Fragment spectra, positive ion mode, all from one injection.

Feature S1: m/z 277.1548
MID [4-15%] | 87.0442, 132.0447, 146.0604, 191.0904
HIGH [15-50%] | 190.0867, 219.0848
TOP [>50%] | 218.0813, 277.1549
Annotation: Likely formula C15H21N2O3 ([M]+, ion C15H21N2O3+). Eluted at 1.3 min.
Structure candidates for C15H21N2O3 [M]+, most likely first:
C[N+](C)(C)CCOC(=O)CC1C(=O)Nc2ccccc21 (in silico): 0.13
other: 0.87
Peak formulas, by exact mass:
87.0442 = C4H7O2+
132.0447 = C8H6NO+
146.0604 = C9H8NO+
190.0867 = C11H12NO2+
218.0813 = C12H12NO3+
277.1549 = C15H21N2O3+ precursor

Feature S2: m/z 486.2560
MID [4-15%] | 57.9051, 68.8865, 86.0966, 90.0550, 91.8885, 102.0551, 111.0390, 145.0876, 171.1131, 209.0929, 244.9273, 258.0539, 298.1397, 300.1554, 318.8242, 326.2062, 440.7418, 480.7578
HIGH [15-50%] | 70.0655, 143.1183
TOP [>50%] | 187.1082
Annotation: Likely formula C21H35N5O8 ([M+H]+, ion C21H36N5O8+). Eluted at 1.4 min.
Peak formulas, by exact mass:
70.0655 = C4H8N+
86.0966 = C5H12N+
90.0550 = C3H8NO2+
102.0551 = C4H8NO2+
143.1183 = C7H15N2O+
171.1131 = C8H15N2O2+
187.1082 = C8H15N2O3+
209.0929 = C10H13N2O3+
298.1397 = C13H20N3O5+
300.1554 = C13H22N3O5+

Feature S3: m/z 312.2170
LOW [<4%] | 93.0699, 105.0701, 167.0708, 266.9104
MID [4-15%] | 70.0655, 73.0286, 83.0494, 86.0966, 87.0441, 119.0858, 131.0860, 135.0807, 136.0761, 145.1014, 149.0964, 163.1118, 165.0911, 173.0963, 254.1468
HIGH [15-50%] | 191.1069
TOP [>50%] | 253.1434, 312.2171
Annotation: Likely formula C17H30NO4 ([M]+, ion C17H30NO4+). Eluted at 1.8 min.
Structure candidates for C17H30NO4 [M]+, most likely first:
C[N+](C)(C)CCOC(=O)CC1CCC(=O)C1CC=CCCO (in silico): 0.11
other: 0.89
Peak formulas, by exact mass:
70.0655 = C4H8N+
73.0286 = C3H5O2+
83.0494 = C5H7O+
86.0966 = C5H12N+
87.0441 = C4H7O2+
93.0699 = C7H9+
105.0701 = C8H9+
119.0858 = C9H11+
131.0860 = C10H11+
135.0807 = C9H11O+
136.0761 = C8H10NO+
145.1014 = C11H13+
149.0964 = C10H13O+
163.1118 = C11H15O+
165.0911 = C10H13O2+
167.0708 = C9H11O3+
253.1434 = C14H21O4+
312.2171 = C17H30NO4+ precursor

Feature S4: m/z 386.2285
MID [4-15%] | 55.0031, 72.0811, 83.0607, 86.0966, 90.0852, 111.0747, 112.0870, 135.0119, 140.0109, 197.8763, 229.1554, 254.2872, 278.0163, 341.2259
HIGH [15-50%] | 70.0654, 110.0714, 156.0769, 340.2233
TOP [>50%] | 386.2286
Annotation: Tentative composition C18H32N3O6+. Eluted at 1.8 min.
Peak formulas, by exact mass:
70.0654 = C4H8N+
72.0811 = C4H10N+
83.0607 = C4H7N2+
86.0966 = C5H12N+
110.0714 = C5H8N3+
112.0870 = C5H10N3+
156.0769 = C6H10N3O2+
229.1554 = C11H21N2O3+
340.2233 = C17H30N3O4+
386.2286 = C18H32N3O6+ precursor

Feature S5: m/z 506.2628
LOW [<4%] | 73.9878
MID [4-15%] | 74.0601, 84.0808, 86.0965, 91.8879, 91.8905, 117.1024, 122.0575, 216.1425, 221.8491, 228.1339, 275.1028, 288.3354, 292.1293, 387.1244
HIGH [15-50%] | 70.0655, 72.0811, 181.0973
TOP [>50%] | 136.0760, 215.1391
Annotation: Likely formula C24H35N5O7 ([M+H]+, ion C24H36N5O7+). Eluted at 2.0 min.
Structure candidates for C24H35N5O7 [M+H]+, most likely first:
CC(C)C(NC(=O)C1CCCN1C(=O)C(CCC(N)=O)NC(=O)C(N)Cc1ccc(O)cc1)C(=O)O (in silico): 0.20
CC(C)C(NC(=O)C(CCC(N)=O)NC(=O)C(N)Cc1ccc(O)cc1)C(=O)N1CCCC1C(=O)O: 0.04
other: 0.76
Peak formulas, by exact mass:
70.0655 = C4H8N+
72.0811 = C4H10N+
74.0601 = C3H8NO+
84.0808 = C5H10N+
86.0965 = C5H12N+
117.1024 = C5H13N2O+
136.0760 = C8H10NO+
181.0973 = C9H13N2O2+
215.1391 = C10H19N2O3+
228.1339 = C10H18N3O3+
275.1028 = C14H15N2O4+
292.1293 = C14H18N3O4+

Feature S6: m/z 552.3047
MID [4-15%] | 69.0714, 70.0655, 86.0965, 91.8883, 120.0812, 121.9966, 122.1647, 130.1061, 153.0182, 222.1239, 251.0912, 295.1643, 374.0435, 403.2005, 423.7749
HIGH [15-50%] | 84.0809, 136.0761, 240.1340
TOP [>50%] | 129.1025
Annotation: Likely formula C26H41N5O8 ([M+H]+, ion C26H42N5O8+). Class: Polypeptides. Eluted at 2.0 min.
Structure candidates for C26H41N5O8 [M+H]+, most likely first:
CCC(C)C(NC(=O)C(Cc1ccc(O)cc1)NC(=O)C(CCCCN)NC(=O)C(N)CCC(=O)O)C(=O)O (in silico): 0.06
CC(C)CC(NC(=O)C(Cc1ccc(O)cc1)NC(=O)C(CCCCN)NC(=O)C(N)CCC(=O)O)C(=O)O (in silico): 0.05
other: 0.89
Peak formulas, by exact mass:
70.0655 = C4H8N+
84.0809 = C5H10N+
86.0965 = C5H12N+
120.0812 = C8H10N+
129.1025 = C6H13N2O+
136.0761 = C8H10NO+
153.0182 = C7H5O4+
222.1239 = C11H16N3O2+
240.1340 = C11H18N3O3+
251.0912 = C13H15O5+

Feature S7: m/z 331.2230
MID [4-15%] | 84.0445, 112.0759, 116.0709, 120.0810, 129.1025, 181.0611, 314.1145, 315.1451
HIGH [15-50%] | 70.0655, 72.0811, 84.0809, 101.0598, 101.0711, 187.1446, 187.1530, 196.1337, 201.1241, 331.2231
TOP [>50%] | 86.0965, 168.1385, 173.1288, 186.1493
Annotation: Likely formula C16H30N2O5 ([M+H]+, ion C16H31N2O5+). Class: Carboxylic acids and derivatives. Eluted at 2.0 min.
Peak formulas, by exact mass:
70.0655 = C4H8N+
72.0811 = C4H10N+
84.0445 = C4H6NO+
84.0809 = C5H10N+
86.0965 = C5H12N+
101.0598 = C5H9O2+
101.0711 = C4H9N2O+
112.0759 = C6H10NO+
116.0709 = C5H10NO2+
120.0810 = C8H10N+
129.1025 = C6H13N2O+
168.1385 = C10H18NO+
173.1288 = C8H17N2O2+
181.0611 = C8H9N2O3+
186.1493 = C10H20NO2+
187.1446 = C9H19N2O2+
196.1337 = C11H18NO2+
201.1241 = C9H17N2O3+
331.2231 = C16H31N2O5+ precursor

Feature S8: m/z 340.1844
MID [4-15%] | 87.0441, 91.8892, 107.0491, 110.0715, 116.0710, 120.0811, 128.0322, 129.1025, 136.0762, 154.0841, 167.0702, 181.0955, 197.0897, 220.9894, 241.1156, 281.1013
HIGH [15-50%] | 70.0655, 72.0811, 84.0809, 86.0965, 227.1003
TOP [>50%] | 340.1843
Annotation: Likely formula C14H27N3O5 ([M+Na]+, ion C14H27N3NaO5+). Eluted at 2.1 min.
Peak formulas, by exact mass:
70.0655 = C4H8N+
72.0811 = C4H10N+
84.0809 = C5H10N+
86.0965 = C5H12N+
87.0441 = C4H7O2+
107.0491 = C7H7O+
110.0715 = C5H8N3+
116.0710 = C5H10NO2+
120.0811 = C8H10N+
128.0322 = C3H7NNaO3+
129.1025 = C6H13N2O+
136.0762 = C8H10NO+
154.0841 = C6H13NNaO2+
167.0702 = C9H11O3+
181.0955 = C7H14N2NaO2+
197.0897 = C7H14N2NaO3+
227.1003 = C8H16N2NaO4+
241.1156 = C9H18N2NaO4+
340.1843 = C14H27N3NaO5+ precursor

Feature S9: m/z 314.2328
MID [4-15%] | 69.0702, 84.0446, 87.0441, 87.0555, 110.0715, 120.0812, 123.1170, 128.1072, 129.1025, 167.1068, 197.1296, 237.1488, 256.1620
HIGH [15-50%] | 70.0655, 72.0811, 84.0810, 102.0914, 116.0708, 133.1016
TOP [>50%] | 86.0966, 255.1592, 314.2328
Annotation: Ion formula C17H32NO4+; adduct and structure open. Eluted at 2.1 min.
Peak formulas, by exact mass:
69.0702 = C5H9+
70.0655 = C4H8N+
72.0811 = C4H10N+
84.0446 = C4H6NO+
84.0810 = C5H10N+
86.0966 = C5H12N+
87.0441 = C4H7O2+
102.0914 = C5H12NO+
116.0708 = C5H10NO2+
120.0812 = C8H10N+
123.1170 = C9H15+
128.1072 = C7H14NO+
133.1016 = C10H13+
167.1068 = C10H15O2+
237.1488 = C14H21O3+
255.1592 = C14H23O4+
314.2328 = C17H32NO4+ precursor

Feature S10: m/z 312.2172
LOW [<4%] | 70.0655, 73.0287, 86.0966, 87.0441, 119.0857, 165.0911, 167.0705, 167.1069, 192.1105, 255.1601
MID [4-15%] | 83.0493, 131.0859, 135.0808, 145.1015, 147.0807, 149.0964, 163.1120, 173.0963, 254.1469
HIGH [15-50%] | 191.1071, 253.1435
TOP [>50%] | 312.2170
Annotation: Likely formula C17H30NO4 ([M]+, ion C17H30NO4+). Eluted at 2.2 min.
Structure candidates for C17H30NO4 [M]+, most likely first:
C[N+](C)(C)CCOC(=O)CC1CCC(=O)C1CC=CCCO (in silico): 0.11
other: 0.89
Peak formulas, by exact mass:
70.0655 = C4H8N+
73.0287 = C3H5O2+
83.0493 = C5H7O+
86.0966 = C5H12N+
87.0441 = C4H7O2+
119.0857 = C9H11+
131.0859 = C10H11+
135.0808 = C9H11O+
145.1015 = C11H13+
147.0807 = C10H11O+
149.0964 = C10H13O+
163.1120 = C11H15O+
165.0911 = C10H13O2+
167.0705 = C9H11O3+
167.1069 = C10H15O2+
253.1435 = C14H21O4+
255.1601 = C14H23O4+
312.2170 = C17H30NO4+ precursor

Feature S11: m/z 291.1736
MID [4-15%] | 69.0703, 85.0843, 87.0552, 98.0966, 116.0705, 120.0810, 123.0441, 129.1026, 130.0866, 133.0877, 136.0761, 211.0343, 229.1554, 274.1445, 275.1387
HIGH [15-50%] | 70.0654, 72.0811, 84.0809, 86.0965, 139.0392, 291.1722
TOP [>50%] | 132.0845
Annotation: Likely formula C13H26N2O3S ([M+H]+, ion C13H27N2O3S+). Class: Carboxylic acids and derivatives. Eluted at 2.2 min.
Peak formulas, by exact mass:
69.0703 = C5H9+
70.0654 = C4H8N+
72.0811 = C4H10N+
84.0809 = C5H10N+
86.0965 = C5H12N+
87.0552 = C3H7N2O+
98.0966 = C6H12N+
116.0705 = C5H10NO2+
120.0810 = C8H10N+
123.0441 = C7H7O2+
129.1026 = C6H13N2O+
130.0866 = C6H12NO2+
132.0845 = C6H14NS+
136.0761 = C8H10NO+
139.0392 = C7H7O3+
229.1554 = C11H21N2O3+
291.1722 = C13H27N2O3S+ precursor

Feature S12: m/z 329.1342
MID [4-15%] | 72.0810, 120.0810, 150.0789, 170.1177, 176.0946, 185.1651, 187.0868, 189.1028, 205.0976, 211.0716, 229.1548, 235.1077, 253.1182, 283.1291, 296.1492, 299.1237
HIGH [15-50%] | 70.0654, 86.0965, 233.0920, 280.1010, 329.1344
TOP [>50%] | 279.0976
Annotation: Likely formula C14H20N2O7 ([M+H]+, ion C14H21N2O7+). Class: Carboxylic acids and derivatives. Eluted at 2.2 min.
Structure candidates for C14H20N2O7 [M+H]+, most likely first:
COC1=C(NC(C(=O)O)C(C)O)C=C(CO)CC1=NCC(=O)O (in silico): 0.10
CC=C(NC1=C(OC)C(=NCC(=O)O)CC(O)(CO)C1)C(=O)O: 0.08
other: 0.82
Peak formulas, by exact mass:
70.0654 = C4H8N+
72.0810 = C4H10N+
86.0965 = C5H12N+
120.0810 = C8H10N+
170.1177 = C9H16NO2+
187.0868 = C11H11N2O+
189.1028 = C11H13N2O+
205.0976 = C11H13N2O2+
211.0716 = C9H11N2O4+
229.1548 = C11H21N2O3+
233.0920 = C12H13N2O3+
235.1077 = C12H15N2O3+
253.1182 = C12H17N2O4+
279.0976 = C13H15N2O5+
283.1291 = C13H19N2O5+
299.1237 = C13H19N2O6+
329.1344 = C14H21N2O7+ precursor

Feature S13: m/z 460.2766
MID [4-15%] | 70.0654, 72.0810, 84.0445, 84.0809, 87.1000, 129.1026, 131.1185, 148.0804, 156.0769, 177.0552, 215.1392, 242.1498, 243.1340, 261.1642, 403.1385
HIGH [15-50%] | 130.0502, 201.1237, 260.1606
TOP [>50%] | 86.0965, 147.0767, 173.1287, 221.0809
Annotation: Likely formula C20H37N5O7 ([M+H]+, ion C20H38N5O7+). Eluted at 2.2 min.
Peak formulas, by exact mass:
70.0654 = C4H8N+
72.0810 = C4H10N+
84.0445 = C4H6NO+
84.0809 = C5H10N+
86.0965 = C5H12N+
129.1026 = C6H13N2O+
130.0502 = C5H8NO3+
131.1185 = C6H15N2O+
147.0767 = C5H11N2O3+
156.0769 = C6H10N3O2+
173.1287 = C8H17N2O2+
177.0552 = C10H9O3+
201.1237 = C9H17N2O3+
215.1392 = C10H19N2O3+
221.0809 = C12H13O4+
242.1498 = C11H20N3O3+
243.1340 = C11H19N2O4+
260.1606 = C11H22N3O4+

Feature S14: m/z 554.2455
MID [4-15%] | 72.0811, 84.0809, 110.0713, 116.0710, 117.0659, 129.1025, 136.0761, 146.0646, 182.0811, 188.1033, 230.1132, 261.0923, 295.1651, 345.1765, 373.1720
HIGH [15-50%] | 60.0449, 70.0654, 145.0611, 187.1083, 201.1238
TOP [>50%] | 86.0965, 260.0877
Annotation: Likely formula C24H35N5O10 ([M+H]+, ion C24H36N5O10+). Eluted at 2.3 min.
Peak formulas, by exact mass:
60.0449 = C2H6NO+
70.0654 = C4H8N+
72.0811 = C4H10N+
84.0809 = C5H10N+
86.0965 = C5H12N+
110.0713 = C5H8N3+
116.0710 = C5H10NO2+
117.0659 = C4H9N2O2+
129.1025 = C6H13N2O+
136.0761 = C8H10NO+
145.0611 = C5H9N2O3+
182.0811 = C9H12NO3+
187.1083 = C8H15N2O3+
188.1033 = C7H14N3O3+
201.1238 = C9H17N2O3+
230.1132 = C9H16N3O4+
260.0877 = C9H14N3O6+
295.1651 = C15H23N2O4+
373.1720 = C15H25N4O7+

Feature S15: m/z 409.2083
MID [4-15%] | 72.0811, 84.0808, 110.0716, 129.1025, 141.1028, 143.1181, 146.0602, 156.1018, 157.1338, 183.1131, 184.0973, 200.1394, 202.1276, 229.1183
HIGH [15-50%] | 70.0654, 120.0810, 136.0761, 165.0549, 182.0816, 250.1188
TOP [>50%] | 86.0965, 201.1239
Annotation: Likely formula C19H28N4O6 ([M+H]+, ion C19H29N4O6+). Class: Polypeptides. Eluted at 2.3 min.
Peak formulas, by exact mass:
70.0654 = C4H8N+
72.0811 = C4H10N+
84.0808 = C5H10N+
86.0965 = C5H12N+
110.0716 = C5H8N3+
120.0810 = C8H10N+
129.1025 = C6H13N2O+
136.0761 = C8H10NO+
141.1028 = C7H13N2O+
143.1181 = C7H15N2O+
146.0602 = C9H8NO+
156.1018 = C8H14NO2+
157.1338 = C8H17N2O+
165.0549 = C9H9O3+
182.0816 = C9H12NO3+
183.1131 = C9H15N2O2+
184.0973 = C9H14NO3+
200.1394 = C9H18N3O2+
201.1239 = C9H17N2O3+
229.1183 = C10H17N2O4+
250.1188 = C12H16N3O3+

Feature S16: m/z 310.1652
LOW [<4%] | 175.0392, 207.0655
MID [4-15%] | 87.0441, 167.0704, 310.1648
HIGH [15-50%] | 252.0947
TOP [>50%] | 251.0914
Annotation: Best structure, with high confidence: Sinapine, COc1cc(C=CC(=O)OCC[N+](C)(C)C)cc(OC)c1O (C16H24NO5, [M]+). Class: Cinnamic acids and derivatives. Eluted at 2.3 min.
Structure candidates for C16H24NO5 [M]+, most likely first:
Sinapine, COc1cc(C=CC(=O)OCC[N+](C)(C)C)cc(OC)c1O: 0.93
other: 0.07
Peak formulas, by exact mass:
87.0441 = C4H7O2+
167.0704 = C9H11O3+
251.0914 = C13H15O5+ (*CCOC(=O)C=Cc1cc(OC)c(O)c(OC)c1)
310.1648 = C16H24NO5+ precursor

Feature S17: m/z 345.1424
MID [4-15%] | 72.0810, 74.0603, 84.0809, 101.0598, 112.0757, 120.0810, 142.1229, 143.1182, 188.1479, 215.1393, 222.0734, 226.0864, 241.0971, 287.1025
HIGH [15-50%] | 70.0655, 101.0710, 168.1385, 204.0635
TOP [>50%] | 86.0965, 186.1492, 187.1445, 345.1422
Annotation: Ion formula C16H22N2NaO5+; adduct and structure open. Another ion of the same compound would help confirm this. Eluted at 2.5 min.
Peak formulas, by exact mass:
70.0655 = C4H8N+
72.0810 = C4H10N+
74.0603 = C3H8NO+
84.0809 = C5H10N+
86.0965 = C5H12N+
101.0598 = C5H9O2+
101.0710 = C4H9N2O+
112.0757 = C6H10NO+
120.0810 = C8H10N+
142.1229 = C8H16NO+
143.1182 = C7H15N2O+
168.1385 = C10H18NO+
186.1492 = C10H20NO2+
187.1445 = C9H19N2O2+
204.0635 = C9H11NNaO3+
215.1393 = C10H19N2O3+
222.0734 = C9H13NNaO4+
226.0864 = C14H12NO2+
241.0971 = C14H13N2O2+
345.1422 = C16H22N2NaO5+ precursor

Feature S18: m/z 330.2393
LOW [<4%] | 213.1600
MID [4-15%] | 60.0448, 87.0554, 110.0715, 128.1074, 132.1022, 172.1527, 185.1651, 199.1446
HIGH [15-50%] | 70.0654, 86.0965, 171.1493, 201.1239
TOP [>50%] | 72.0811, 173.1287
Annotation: Likely formula C16H31N3O4 ([M+H]+, ion C16H32N3O4+). Eluted at 2.5 min.
Structure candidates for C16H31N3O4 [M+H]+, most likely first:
Val-Val-Ile, CCC(C)C(NC(=O)C(NC(=O)C(N)C(C)C)C(C)C)C(=O)O: 0.30
Val-Val-Leu, CC(C)CC(NC(=O)C(NC(=O)C(N)C(C)C)C(C)C)C(=O)O: 0.09
other: 0.61
Peak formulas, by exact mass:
60.0448 = C2H6NO+
70.0654 = C4H8N+
72.0811 = C4H10N+
86.0965 = C5H12N+
87.0554 = C3H7N2O+
110.0715 = C5H8N3+
128.1074 = C7H14NO+
132.1022 = C6H14NO2+
171.1493 = C9H19N2O+
173.1287 = C8H17N2O2+
185.1651 = C10H21N2O+
199.1446 = C10H19N2O2+
201.1239 = C9H17N2O3+

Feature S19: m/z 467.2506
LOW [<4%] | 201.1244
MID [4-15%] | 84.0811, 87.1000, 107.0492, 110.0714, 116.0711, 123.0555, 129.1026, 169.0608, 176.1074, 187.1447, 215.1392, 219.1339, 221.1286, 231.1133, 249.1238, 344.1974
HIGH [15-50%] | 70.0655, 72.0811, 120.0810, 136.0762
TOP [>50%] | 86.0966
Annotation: Likely formula C22H34N4O7 ([M+H]+, ion C22H35N4O7+). Class: Polypeptides. Eluted at 2.5 min.
Structure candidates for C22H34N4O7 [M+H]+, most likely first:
CCC(C)C(NC(=O)C(NC(=O)C(N)Cc1ccccc1)C(C)O)C(=O)NC(CO)C(=O)O (in silico): 0.15
other: 0.85
Peak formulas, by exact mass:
70.0655 = C4H8N+
72.0811 = C4H10N+
84.0811 = C5H10N+
86.0966 = C5H12N+
107.0492 = C7H7O+
110.0714 = C5H8N3+
116.0711 = C5H10NO2+
120.0810 = C8H10N+
123.0555 = C6H7N2O+
129.1026 = C6H13N2O+
136.0762 = C8H10NO+
169.0608 = C7H9N2O3+
176.1074 = C11H14NO+
187.1447 = C9H19N2O2+
215.1392 = C10H19N2O3+
219.1339 = C9H19N2O4+
221.1286 = C12H17N2O2+
231.1133 = C13H15N2O2+
249.1238 = C13H17N2O3+
344.1974 = C19H26N3O3+

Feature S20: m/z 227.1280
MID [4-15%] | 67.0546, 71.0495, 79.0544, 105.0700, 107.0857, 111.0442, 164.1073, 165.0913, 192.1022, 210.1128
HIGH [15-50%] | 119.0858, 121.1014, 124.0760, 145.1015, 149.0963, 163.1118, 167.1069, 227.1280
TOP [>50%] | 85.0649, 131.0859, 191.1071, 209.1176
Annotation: [M+H]+ of C12H18O4. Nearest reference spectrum 12-hydroxyjasmonic acid, O=C(O)CC1CCC(=O)C1CC=CCCO; the fit is partial, so an isomer is as likely. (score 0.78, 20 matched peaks). Eluted at 2.5 min.
Peak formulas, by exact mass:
67.0546 = C5H7+
71.0495 = C4H7O+
79.0544 = C6H7+
85.0649 = C5H9O+
105.0700 = C8H9+
111.0442 = C6H7O2+
119.0858 = C9H11+
131.0859 = C10H11+
145.1015 = C11H13+
149.0963 = C10H13O+
163.1118 = C11H15O+
165.0913 = C10H13O2+
167.1069 = C10H15O2+
191.1071 = C12H15O2+
209.1176 = C12H17O3+
227.1280 = C12H19O4+ precursor

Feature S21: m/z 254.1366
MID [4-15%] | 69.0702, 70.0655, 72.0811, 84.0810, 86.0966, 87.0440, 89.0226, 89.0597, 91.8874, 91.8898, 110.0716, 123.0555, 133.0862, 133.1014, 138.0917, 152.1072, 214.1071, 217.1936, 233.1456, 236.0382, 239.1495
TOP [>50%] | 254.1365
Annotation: Likely formula C11H21NO4 ([M+Na]+, ion C11H21NNaO4+). Another ion of the same compound would help confirm this. Eluted at 2.5 min.
Peak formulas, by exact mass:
69.0702 = C5H9+
70.0655 = C4H8N+
72.0811 = C4H10N+
84.0810 = C5H10N+
86.0966 = C5H12N+
87.0440 = C4H7O2+
89.0226 = C3H5O3+
89.0597 = C4H9O2+
133.0862 = C6H13O3+
133.1014 = C10H13+
138.0917 = C8H12NO+
152.1072 = C9H14NO+
254.1365 = C11H21NNaO4+ precursor

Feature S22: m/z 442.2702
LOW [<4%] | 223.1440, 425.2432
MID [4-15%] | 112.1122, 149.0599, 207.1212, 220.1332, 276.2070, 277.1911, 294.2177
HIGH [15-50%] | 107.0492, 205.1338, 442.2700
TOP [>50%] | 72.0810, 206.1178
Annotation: Likely formula C25H35N3O4 ([M+H]+, ion C25H36N3O4+). Class: Phenols. Eluted at 2.6 min.
Structure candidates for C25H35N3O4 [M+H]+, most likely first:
NCCCCN(CCCNC(=O)CCc1ccc(O)cc1)C(=O)CCc1ccc(O)cc1 (in silico): 0.17
O=C(CCc1ccc(O)cc1)NCCCCNCCCNC(=O)CCc1ccc(O)cc1 (in silico): 0.03
other: 0.80
Peak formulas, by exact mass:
72.0810 = C4H10N+
107.0492 = C7H7O+
112.1122 = C7H14N+
149.0599 = C9H9O2+
205.1338 = C12H17N2O+
206.1178 = C12H16NO2+
220.1332 = C13H18NO2+
276.2070 = C16H26N3O+
277.1911 = C16H25N2O2+
294.2177 = C16H28N3O2+
442.2700 = C25H36N3O4+ precursor

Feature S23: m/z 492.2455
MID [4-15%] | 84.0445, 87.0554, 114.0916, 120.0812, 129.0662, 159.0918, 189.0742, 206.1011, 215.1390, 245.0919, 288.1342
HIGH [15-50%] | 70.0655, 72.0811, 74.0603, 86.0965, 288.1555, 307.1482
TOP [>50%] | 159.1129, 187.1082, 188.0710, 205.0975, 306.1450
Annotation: Likely formula C23H33N5O7 ([M+H]+, ion C23H34N5O7+). Eluted at 2.6 min.
Structure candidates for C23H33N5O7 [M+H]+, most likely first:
CC(C)C(NC(=O)C(N)CO)C(=O)NC(C(=O)NC(Cc1c[nH]c2ccccc12)C(=O)O)C(C)O (in silico): 0.21
other: 0.79
Peak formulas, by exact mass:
70.0655 = C4H8N+
72.0811 = C4H10N+
74.0603 = C3H8NO+
84.0445 = C4H6NO+
86.0965 = C5H12N+
87.0554 = C3H7N2O+
114.0916 = C6H12NO+
120.0812 = C8H10N+
129.0662 = C5H9N2O2+
159.0918 = C10H11N2+
159.1129 = C7H15N2O2+
187.1082 = C8H15N2O3+
188.0710 = C11H10NO2+
205.0975 = C11H13N2O2+
215.1390 = C10H19N2O3+
245.0919 = C13H13N2O3+
288.1342 = C15H18N3O3+
288.1555 = C12H22N3O5+
306.1450 = C15H20N3O4+

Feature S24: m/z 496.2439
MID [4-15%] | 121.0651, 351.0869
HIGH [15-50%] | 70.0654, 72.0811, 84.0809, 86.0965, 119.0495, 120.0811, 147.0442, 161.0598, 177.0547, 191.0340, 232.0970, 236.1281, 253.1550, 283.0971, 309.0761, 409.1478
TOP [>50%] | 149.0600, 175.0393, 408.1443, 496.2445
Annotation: Likely formula C27H33N3O6 ([M+H]+, ion C27H34N3O6+). Eluted at 2.6 min.
Structure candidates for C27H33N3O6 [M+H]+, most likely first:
COc1c2ccc(c1OC)Oc1cc(ccc1O)C=CC(=O)NCCCNCCCCNC(=O)C=C2: 0.09
COc1ccc2cc1Oc1cc(cc(OC)c1O)C=CC(=O)NCCCCNCCCNC(=O)C=C2: 0.06
COc1cc2ccc1Oc1cc(cc(OC)c1O)C=CC(=O)NCCCCNCCCNC(=O)C=C2 (in silico): 0.04
COc1cc2ccc1Oc1cc(cc(OC)c1O)C=CC(=O)NCCCNCCCCNC(=O)C=C2 (in silico): 0.03
other: 0.78
Peak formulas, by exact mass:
70.0654 = C4H8N+
72.0811 = C4H10N+
84.0809 = C5H10N+
86.0965 = C5H12N+
119.0495 = C8H7O+
120.0811 = C8H10N+
121.0651 = C8H9O+
147.0442 = C9H7O2+
149.0600 = C9H9O2+
161.0598 = C10H9O2+
175.0393 = C10H7O3+
177.0547 = C10H9O3+
191.0340 = C10H7O4+
232.0970 = C13H14NO3+
236.1281 = C13H18NO3+
253.1550 = C13H21N2O3+
283.0971 = C17H15O4+
309.0761 = C18H13O5+
351.0869 = C20H15O6+
408.1443 = C23H22NO6+
496.2445 = C27H34N3O6+ precursor

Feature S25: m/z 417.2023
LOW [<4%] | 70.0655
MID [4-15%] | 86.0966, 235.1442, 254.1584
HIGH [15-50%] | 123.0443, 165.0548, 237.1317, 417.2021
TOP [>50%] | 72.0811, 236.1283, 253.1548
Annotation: Ion formula C22H29N2O6+; adduct and structure open. Class: Phenols. Eluted at 2.6 min.
Peak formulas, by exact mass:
72.0811 = C4H10N+
86.0966 = C5H12N+
123.0443 = C7H7O2+
165.0548 = C9H9O3+
235.1442 = C13H19N2O2+
236.1283 = C13H18NO3+
253.1548 = C13H21N2O3+
417.2021 = C22H29N2O6+ precursor
